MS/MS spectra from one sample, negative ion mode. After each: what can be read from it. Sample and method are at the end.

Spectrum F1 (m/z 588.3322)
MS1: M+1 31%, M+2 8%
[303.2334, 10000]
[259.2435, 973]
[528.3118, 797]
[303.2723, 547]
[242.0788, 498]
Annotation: LPC 20:4, C28H50NO7P, [M+HCOO]-; lysophosphatidylcholine by its class-specific fragments. RT = 143 s.
Fragment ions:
528.3118: C27H47NO7P-
303.2334: C20H31O2-
259.2435: C19H31-

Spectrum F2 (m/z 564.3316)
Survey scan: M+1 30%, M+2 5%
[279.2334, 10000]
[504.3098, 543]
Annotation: Level 3: LPC 18:2 | C26H50NO7P | [M+HCOO]-. RT = 149 s.
Fragment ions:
504.3098: C25H47NO7P-
279.2334: C18H31O2-

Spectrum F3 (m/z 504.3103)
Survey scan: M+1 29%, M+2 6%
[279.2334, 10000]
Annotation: C25H47NO7P-; most likely C25H48NO7P as [M-H]-. No structure assigned. Class: Glycerophospholipids. Estimated probability 0.99. RT = 150 s.
Fragment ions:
279.2334: C18H31O2-
Ranked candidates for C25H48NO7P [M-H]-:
CCCCCC=CCC=CCCCCCCCC(=O)OCC(O)COP(=O)(O)OCCN(C)C (in silico), p=13%
CCCCCC=CCC=CCCCCCCCC(=O)OC(CO)COP(=O)(O)OCCN(C)C, p=13%
something else, p=74%

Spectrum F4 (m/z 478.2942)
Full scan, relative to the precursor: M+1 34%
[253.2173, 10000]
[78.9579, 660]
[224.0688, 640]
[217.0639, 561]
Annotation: C23H45NO7P-; most likely C23H46NO7P as [M-H]-. No structure assigned. Class: Glycerophospholipids. Estimated probability 0.98. RT = 151 s.
Fragment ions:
253.2173: C16H29O2-
217.0639: C9H14O4P-
Ranked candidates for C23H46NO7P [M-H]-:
CCCCCCC=CCCCCCCCC(=O)OCC(O)COP(=O)(O)OCCN(C)C (in silico), p=15%
something else, p=85%

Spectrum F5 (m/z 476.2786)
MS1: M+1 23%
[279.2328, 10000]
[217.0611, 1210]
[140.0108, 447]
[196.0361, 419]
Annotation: lysophosphatidylethanolamine; LPE 18:2; C23H44NO7P; [M-H]-. RT = 163 s.
Fragment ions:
279.2328: C18H31O2-

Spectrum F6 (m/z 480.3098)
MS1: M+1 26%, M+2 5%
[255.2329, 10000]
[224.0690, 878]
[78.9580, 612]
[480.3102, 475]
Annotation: Composition C23H47NO7P-; not identified further. Class: Glycerophospholipids. Estimated probability 1.00. RT = 200 s.
Fragment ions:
480.3102: C23H47NO7P- (precursor)
255.2329: C16H31O2-

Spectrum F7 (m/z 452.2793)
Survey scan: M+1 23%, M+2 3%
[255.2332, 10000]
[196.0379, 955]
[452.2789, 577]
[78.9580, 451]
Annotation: lysophosphatidylethanolamine; LPE 16:0; C21H44NO7P; [M-H]-. RT = 211 s.
Fragment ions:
452.2789: C21H43NO7P- (precursor)
255.2332: C16H31O2-
196.0379: C5H11NO5P-

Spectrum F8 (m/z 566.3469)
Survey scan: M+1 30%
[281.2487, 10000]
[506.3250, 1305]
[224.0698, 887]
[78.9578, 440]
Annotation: lysophosphatidylcholine; LPC 18:1; C26H52NO7P; [M+HCOO]-. The chain is known only by its carbons and double bonds. RT = 216 s.
Fragment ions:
506.3250: C25H49NO7P-
281.2487: C18H33O2-
224.0698: C7H15NO5P-

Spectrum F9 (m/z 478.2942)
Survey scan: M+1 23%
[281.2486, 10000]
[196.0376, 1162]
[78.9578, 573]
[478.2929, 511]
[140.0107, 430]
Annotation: LPE 18:1, C23H46NO7P, [M-H]-; lysophosphatidylethanolamine by its class-specific fragments. RT = 222 s.
Fragment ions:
478.2929: C23H45NO7P- (precursor)
281.2486: C18H33O2-

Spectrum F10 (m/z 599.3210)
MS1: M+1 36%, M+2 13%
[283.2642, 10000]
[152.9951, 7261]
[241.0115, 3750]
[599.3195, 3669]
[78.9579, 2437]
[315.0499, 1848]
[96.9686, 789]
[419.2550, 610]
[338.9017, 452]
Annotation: lysophosphatidylinositol; LPI 18:0; C27H53O12P; [M-H]-. RT = 237 s.
Fragment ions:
599.3195: C27H52O12P- (precursor)
315.0499: C9H16O10P-
283.2642: C18H35O2-

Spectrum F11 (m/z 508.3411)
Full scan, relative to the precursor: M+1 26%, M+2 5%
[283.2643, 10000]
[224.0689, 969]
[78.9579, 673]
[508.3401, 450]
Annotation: C25H51NO7P-; most likely C25H52NO7P as [M-H]-. No structure assigned. Class: Glycerophospholipids. Estimated probability 0.99. RT = 281 s.
Fragment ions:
508.3401: C25H51NO7P- (precursor)
283.2643: C18H35O2-
Ranked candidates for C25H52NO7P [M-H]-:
CCCCCCCCCCCCCCCCCC(=O)OCC(O)COP(=O)(O)OCCN(C)C, p=47%
something else, p=53%

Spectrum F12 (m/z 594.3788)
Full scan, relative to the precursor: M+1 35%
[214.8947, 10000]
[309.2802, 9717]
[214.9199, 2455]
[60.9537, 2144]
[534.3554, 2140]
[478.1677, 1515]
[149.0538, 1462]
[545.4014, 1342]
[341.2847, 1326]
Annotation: lysophosphatidylcholine; LPC 20:1; C28H56NO7P; [M+HCOO]-. RT = 289 s.
Fragment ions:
309.2802: C20H37O2-

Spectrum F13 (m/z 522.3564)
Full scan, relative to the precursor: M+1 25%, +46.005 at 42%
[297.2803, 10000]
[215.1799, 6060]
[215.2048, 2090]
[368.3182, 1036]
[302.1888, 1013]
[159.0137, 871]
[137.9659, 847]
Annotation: Composition C26H53NO7P-; not identified further. Estimated probability 0.97. RT = 321 s.
Fragment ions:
368.3182: C22H42NO3-
297.2803: C19H37O2-

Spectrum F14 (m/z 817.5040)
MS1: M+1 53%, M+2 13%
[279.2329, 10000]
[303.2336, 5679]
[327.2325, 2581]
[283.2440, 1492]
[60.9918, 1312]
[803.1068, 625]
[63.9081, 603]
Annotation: C46H74O10P-; most likely C46H75O10P as [M-H]-. No structure assigned. Class: Glycerophospholipids. Estimated probability 0.99. RT = 465 s.
Fragment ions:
327.2325: C15H36O5P-
303.2336: C20H31O2-
283.2440: C21H31-
279.2329: C18H31O2-

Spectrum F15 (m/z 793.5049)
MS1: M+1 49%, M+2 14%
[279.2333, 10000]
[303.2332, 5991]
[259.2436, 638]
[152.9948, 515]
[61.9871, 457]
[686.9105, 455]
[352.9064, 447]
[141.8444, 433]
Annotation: C44H74O10P-; most likely C44H75O10P as [M-H]-. No structure assigned. Estimated probability 0.98. RT = 473 s.
Fragment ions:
303.2332: C20H31O2-
279.2333: C18H31O2-
259.2436: C19H31-

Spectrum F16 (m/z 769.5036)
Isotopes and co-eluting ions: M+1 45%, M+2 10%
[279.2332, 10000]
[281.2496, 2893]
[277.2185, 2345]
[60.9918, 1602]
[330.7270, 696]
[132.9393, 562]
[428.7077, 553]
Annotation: C42H74O10P-; most likely C42H75O10P as [M-H]-. No structure assigned. Class: Glycerophospholipids. Estimated probability 0.97. RT = 489 s.
Fragment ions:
281.2496: C18H33O2-
279.2332: C18H31O2-
277.2185: C18H29O2-

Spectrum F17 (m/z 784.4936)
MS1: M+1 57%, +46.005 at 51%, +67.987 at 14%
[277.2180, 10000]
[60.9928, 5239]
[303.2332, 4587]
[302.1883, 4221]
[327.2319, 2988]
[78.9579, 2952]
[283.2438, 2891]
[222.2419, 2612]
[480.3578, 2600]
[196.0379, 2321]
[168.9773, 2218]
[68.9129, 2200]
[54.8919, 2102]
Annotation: Level 3: PE 18:3_22:6 | C45H72NO8P | [M-H]-. RT = 509 s.
Fragment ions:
327.2319: C15H36O5P-
303.2332: C20H31O2-
283.2438: C21H31-
277.2180: C18H29O2-
196.0379: C5H11NO5P-
60.9928: CHO3-

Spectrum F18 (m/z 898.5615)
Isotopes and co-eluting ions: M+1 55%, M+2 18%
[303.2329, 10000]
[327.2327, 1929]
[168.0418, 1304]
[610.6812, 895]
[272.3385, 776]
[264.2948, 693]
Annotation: C51H81NO10P-; most likely C50H80NO8P as [M+HCOO]-. No structure assigned. Class: Glycerophospholipids. Estimated probability 0.91. RT = 515 s.
Fragment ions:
327.2327: C15H36O5P-
303.2329: C20H31O2-

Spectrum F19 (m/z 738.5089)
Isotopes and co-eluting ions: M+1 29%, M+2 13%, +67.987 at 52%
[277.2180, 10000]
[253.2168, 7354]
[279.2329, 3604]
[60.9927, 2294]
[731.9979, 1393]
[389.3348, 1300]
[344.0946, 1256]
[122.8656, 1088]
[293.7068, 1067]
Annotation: C41H73NO8P-; most likely C41H74NO8P as [M-H]-. No structure assigned. Class: Glycerophospholipids. Estimated probability 0.94. RT = 515 s.
Fragment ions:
279.2329: C18H31O2-
277.2180: C18H29O2-
60.9927: CHO3-
Ranked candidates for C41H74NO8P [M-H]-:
CCC=CCC=CCC=CCCCCCCCC(=O)OC(COC(=O)CCCCCCCC=CCCCCCC)COP(=O)(O)OCCN(C)C, p=23%
CCC=CCC=CCC=CCCCCCCCC(=O)OCC(COP(=O)(O)OCCN(C)C)OC(=O)CCCCCCCC=CCCCCCC, p=16%
something else, p=61%

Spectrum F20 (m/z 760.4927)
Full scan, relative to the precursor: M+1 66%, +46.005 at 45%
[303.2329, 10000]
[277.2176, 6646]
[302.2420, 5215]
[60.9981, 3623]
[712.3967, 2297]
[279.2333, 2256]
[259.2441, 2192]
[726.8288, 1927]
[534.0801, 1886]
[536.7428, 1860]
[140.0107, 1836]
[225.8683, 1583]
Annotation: C43H71NO8P-; most likely C43H72NO8P as [M-H]-. No structure assigned. Class: Glycerophospholipids. Estimated probability 1.00. RT = 515 s.
Fragment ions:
303.2329: C20H31O2-
279.2333: C18H31O2-
277.2176: C18H29O2-
259.2441: C19H31-

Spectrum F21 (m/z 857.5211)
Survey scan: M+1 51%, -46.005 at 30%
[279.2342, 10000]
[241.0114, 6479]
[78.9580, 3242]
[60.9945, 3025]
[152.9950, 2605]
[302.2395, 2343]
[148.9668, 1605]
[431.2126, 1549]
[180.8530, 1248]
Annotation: Head-group and chain ions give phosphatidylinositol: PI 18:2_18:2, C45H79O13P, [M-H]-. RT = 516 s.
Fragment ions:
279.2342: C18H31O2-

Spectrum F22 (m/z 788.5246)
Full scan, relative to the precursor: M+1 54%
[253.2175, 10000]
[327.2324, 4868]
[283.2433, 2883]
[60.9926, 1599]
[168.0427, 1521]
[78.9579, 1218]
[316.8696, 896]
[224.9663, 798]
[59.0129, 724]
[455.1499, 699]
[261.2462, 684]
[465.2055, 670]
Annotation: C45H75NO8P-; most likely C45H76NO8P as [M-H]-. No structure assigned. Class: Glycerophospholipids. Estimated probability 0.96. RT = 523 s.
Fragment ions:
465.2055: C24H34O7P-
327.2324: C15H36O5P-
283.2433: C21H31-
253.2175: C16H29O2-
168.0427: C8H8O4-•
60.9926: CHO3-
Ranked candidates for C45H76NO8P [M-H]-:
CCC=CCC=CCC=CCC=CCC=CCC=CCCC(=O)OC(COC(=O)CCCCCCCC=CCCCCCC)COP(=O)(O)OCCN(C)C, p=25%
CCC=CCC=CCC=CCC=CCC=CCC=CCCC(=O)OCC(COP(=O)(O)OCCN(C)C)OC(=O)CCCCCCCC=CCCCCCC, p=20%
something else, p=55%

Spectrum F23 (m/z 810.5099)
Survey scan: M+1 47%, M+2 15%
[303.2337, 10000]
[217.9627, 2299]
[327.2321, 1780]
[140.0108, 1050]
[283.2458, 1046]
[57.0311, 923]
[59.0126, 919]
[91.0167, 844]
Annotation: C47H73NO8P-; most likely C47H74NO8P as [M-H]-. No structure assigned. Class: Glycerophospholipids. Estimated probability 0.95. RT = 529 s.
Fragment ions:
327.2321: C15H36O5P-
303.2337: C20H31O2-

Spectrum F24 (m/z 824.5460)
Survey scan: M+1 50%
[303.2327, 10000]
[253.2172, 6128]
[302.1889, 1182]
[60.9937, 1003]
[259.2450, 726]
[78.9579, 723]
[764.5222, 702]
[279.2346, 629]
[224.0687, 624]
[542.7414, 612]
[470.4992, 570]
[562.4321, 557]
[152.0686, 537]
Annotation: Level 3: PC 16:1_20:4 | C44H78NO8P | [M+HCOO]-. RT = 531 s.
Fragment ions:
302.1889: C15H29NO3P-
279.2346: C18H31O2-
259.2450: C19H31-
253.2172: C16H29O2-
60.9937: CHO3-

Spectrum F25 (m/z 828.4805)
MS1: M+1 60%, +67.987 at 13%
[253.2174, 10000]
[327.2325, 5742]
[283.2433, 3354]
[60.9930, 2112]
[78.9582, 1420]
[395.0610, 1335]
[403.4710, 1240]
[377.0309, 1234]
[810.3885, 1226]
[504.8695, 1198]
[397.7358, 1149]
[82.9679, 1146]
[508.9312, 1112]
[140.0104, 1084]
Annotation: Lipid PE 38:7 (C43H72NO8P, [M-H+HCOONa]-); chains and positions are not fixed. This ion alone may not settle the call. Estimated probability 0.93. RT = 532 s.
Fragment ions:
283.2433: C21H31-
253.2174: C16H29O2-
60.9930: CHO3-

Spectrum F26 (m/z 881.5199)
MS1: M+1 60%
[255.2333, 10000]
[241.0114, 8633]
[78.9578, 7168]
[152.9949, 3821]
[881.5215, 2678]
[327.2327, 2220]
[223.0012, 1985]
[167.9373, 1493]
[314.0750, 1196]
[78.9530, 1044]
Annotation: Fragments are those of a phosphatidylinositol. Mass fits PI 16:0_22:6, C47H79O13P, as [M-H]-. RT = 533 s.
Fragment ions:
881.5215: C47H78O13P- (precursor)
327.2327: C15H36O5P-
255.2333: C16H31O2-
223.0012: C6H8O7P-

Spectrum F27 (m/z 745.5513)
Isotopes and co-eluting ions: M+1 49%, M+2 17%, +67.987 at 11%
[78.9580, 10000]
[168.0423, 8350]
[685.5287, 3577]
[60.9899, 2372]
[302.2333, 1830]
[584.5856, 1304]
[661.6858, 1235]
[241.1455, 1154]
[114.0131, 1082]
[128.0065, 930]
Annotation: SM 34:2;O2, C39H77N2O6P, [M+HCOO]-; sphingomyelin by its class-specific fragments. RT = 533 s.
Fragment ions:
685.5287: C38H74N2O6P-
241.1455: C13H21O4-

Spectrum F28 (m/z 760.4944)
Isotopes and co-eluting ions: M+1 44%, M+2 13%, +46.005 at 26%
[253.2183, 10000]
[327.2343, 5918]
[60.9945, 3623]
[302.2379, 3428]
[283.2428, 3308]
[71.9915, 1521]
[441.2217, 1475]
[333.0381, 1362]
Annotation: C43H71NO8P-; most likely C43H72NO8P as [M-H]-. No structure assigned. Estimated probability 0.95. RT = 537 s.
Fragment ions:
441.2217: C26H34O4P-
327.2343: C22H31O2-
253.2183: C16H29O2-

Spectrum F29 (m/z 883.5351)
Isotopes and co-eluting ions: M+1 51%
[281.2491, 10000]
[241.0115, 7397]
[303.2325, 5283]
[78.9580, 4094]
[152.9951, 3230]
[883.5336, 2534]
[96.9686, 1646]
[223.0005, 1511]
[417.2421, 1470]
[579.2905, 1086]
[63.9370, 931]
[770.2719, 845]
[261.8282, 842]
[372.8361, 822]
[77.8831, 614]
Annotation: Head-group and chain ions give phosphatidylinositol: PI 18:1_20:4, C47H81O13P, [M-H]-. RT = 544 s.
Fragment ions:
883.5336: C47H80O13P- (precursor)
417.2421: C21H38O6P-
281.2491: C18H33O2-

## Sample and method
Sample origin: Mus musculus
Acquired on: Thermo Q Exactive HF-X Orbitrap
Preparation in this study: Flash-frozen liver crushed, extracted with water/methanol/MTBE with EquiSplash internal standard, reconstituted in IPA; RP C18 BEH LC, positive/negative switching, top 5 DDA on Q Exactive.
This injection: genotype: p53 K316P mutant; method: reversed phase C18 lipidomics, positive/negative switching; strain: C57BL/6J; extract: water/methanol/MTBE liquid-liquid partition; material: liver
Data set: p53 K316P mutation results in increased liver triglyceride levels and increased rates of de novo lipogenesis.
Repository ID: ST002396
